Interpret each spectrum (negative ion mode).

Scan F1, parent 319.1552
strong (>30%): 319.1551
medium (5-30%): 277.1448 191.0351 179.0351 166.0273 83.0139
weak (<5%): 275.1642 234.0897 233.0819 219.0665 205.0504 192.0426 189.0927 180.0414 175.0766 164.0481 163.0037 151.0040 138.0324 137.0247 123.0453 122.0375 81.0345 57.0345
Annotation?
C18H23O5-; most likely C18H24O5 as [M-H]-. No structure assigned. Class: Organooxygen compounds. Collision energy 27.5.
Assigned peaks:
- 319.1551 C18H23O5- (precursor)
- 277.1448 C16H21O4-
- 233.0819 C13H13O4-
- 219.0665 C12H11O4-
- 205.0504 C11H9O4-
- 192.0426 C10H8O4-•
- 191.0351 C10H7O4-
- 189.0927 C12H13O2-
- 179.0351 C9H7O4-
- 175.0766 C11H11O2-
- 166.0273 C8H6O4-•
- 137.0247 C7H5O3-
- 123.0453 C7H7O2-
- 83.0139 C4H3O2-
- 81.0345 C5H5O-
- 57.0345 C3H5O-

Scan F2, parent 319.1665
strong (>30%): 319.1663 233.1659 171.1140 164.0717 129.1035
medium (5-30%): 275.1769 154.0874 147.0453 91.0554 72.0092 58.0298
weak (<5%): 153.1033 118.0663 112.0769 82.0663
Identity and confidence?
The ion is C17H23N2O4-. Class: Carboxylic acids and derivatives. Collision energy 27.5.
Assigned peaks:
- 319.1663 C17H23N2O4- (precursor)
- 275.1769 C16H23N2O2-
- 233.1659 C14H21N2O-
- 171.1140 C8H15N2O2-
- 164.0717 C9H10NO2-
- 154.0874 C8H12NO2-
- 153.1033 C8H13N2O-
- 147.0453 C9H7O2-
- 129.1035 C6H13N2O-
- 118.0663 C8H8N-
- 112.0769 C6H10NO-
- 91.0554 C7H7-
- 82.0663 C5H8N-
- 72.0092 C2H2NO2-
- 58.0298 C2H4NO-

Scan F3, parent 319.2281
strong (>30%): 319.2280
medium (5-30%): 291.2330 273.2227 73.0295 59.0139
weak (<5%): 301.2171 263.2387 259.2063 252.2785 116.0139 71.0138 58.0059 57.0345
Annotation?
The ion is C20H31O3-. Collision energy 27.5.
Assigned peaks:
- 319.2280 C20H31O3- (precursor)
- 301.2171 C20H29O2-
- 291.2330 C19H31O2-
- 273.2227 C19H29O-
- 263.2387 C18H31O-
- 259.2063 C18H27O-
- 73.0295 C3H5O2-
- 71.0138 C3H3O2-
- 59.0139 C2H3O2-
- 57.0345 C3H5O-

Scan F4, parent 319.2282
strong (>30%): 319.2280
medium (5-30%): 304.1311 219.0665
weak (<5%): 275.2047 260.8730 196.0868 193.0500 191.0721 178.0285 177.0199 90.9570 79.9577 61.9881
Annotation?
No confident match or formula. Collision energy 27.5.

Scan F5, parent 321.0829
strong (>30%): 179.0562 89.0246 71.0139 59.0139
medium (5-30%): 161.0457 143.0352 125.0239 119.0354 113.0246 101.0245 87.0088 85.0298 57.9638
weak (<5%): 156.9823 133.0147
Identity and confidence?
C12H17O10-; most likely C11H16O8 as [M+HCOO]-. No structure assigned. Collision energy 27.5.
Assigned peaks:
- 179.0562 C6H11O6-
- 161.0457 C6H9O5-
- 143.0352 C6H7O4-
- 133.0147 C4H5O5-
- 125.0239 C6H5O3-
- 119.0354 C4H7O4-
- 113.0246 C5H5O3-
- 101.0245 C4H5O3-
- 89.0246 C3H5O3-
- 87.0088 C3H3O3-
- 85.0298 C4H5O2-
- 71.0139 C3H3O2-
- 59.0139 C2H3O2-
Ranked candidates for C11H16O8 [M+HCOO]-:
- 0.30 Ranunculin, O=C1C=CC(COC2OC(CO)C(O)C(O)C2O)O1
- 0.03 O=C1OCC=C1COC1OC(CO)C(O)C(O)C1O
- 0.67 something else

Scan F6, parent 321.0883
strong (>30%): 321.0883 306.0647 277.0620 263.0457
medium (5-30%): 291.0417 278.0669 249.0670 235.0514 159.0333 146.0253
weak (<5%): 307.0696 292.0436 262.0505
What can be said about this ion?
C18H13N2O4-; most likely C18H14N2O4 as [M-H]-. No structure assigned. Collision energy 27.5.
Assigned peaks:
- 321.0883 C18H13N2O4- (precursor)
- 306.0647 C17H10N2O4-•
- 277.0620 C16H9N2O3-
- 249.0670 C15H9N2O2-

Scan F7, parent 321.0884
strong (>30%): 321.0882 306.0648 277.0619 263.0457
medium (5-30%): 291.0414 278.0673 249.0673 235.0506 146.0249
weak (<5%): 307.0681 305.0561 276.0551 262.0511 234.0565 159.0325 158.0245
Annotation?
C18H13N2O4-; most likely C18H14N2O4 as [M-H]-. No structure assigned. Collision energy 27.5.
Assigned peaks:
- 321.0882 C18H13N2O4- (precursor)
- 306.0648 C17H10N2O4-•
- 305.0561 C17H9N2O4-
- 277.0619 C16H9N2O3-
- 249.0673 C15H9N2O2-
- 234.0565 C15H8NO2-

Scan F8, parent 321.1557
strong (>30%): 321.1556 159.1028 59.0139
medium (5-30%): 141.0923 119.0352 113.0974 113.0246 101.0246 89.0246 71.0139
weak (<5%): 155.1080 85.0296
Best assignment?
The ion is C14H25O8-. Class: Fatty Acyls. Collision energy 27.5.
Assigned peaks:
- 321.1556 C14H25O8- (precursor)
- 159.1028 C8H15O3-
- 155.1080 C9H15O2-
- 141.0923 C8H13O2-
- 119.0352 C4H7O4-
- 113.0974 C7H13O-
- 113.0246 C5H5O3-
- 101.0246 C4H5O3-
- 89.0246 C3H5O3-
- 85.0296 C4H5O2-
- 71.0139 C3H3O2-
- 59.0139 C2H3O2-

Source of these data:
Source given for the study: Clematis chinensis
Instrument: Q Exactive
Dataset: Reference metabolome of Clematis chinensis, several tissues, redundant spectra removed
